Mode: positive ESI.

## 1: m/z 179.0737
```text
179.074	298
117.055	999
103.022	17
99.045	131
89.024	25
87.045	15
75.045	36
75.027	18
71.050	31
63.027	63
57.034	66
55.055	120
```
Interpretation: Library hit: C[S+](C)CCC(O)CC(=O)[O-]; C7H14O3S; [M+H]+. Class: Organic acids and derivatives > Hydroxy acids and derivatives. Retention 0.7 min. Collision energy 20.
Assigned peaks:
55.055 C4H7+
57.034 C3H5O+
63.027 C2H7S+
71.050 C4H7O+
75.045 C3H7O2+
87.045 C4H7O2+
89.024 C3H5O3+
99.045 C5H7O2+
117.055 C5H9O3+
179.074 C7H15O3S+ precursor

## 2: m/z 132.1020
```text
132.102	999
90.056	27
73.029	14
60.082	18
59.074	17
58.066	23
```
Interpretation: The ion is C6H14NO2+. Retention 0.7 min. Collision energy 20.
Assigned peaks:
58.066 C3H8N+
60.082 C3H10N+
73.029 C3H5O2+
90.056 C3H8NO2+
132.102 C6H14NO2+ precursor

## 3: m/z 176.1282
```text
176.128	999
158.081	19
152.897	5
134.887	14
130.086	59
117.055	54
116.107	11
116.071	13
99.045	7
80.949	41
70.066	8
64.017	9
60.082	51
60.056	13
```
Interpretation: The ion is C8H18NO3+. Retention 0.7 min. Collision energy 20.
Assigned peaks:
60.082 C3H10N+
70.066 C4H8N+
99.045 C5H7O2+
116.071 C5H10NO2+
116.107 C6H14NO+
117.055 C5H9O3+
130.086 C6H12NO2+
176.128 C8H18NO3+ precursor

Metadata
MS platform: Thermo Q Exactive HF hybrid Orbitrap
Run type: pooled QC
Sample metadata: material: Phytoplankton
Project: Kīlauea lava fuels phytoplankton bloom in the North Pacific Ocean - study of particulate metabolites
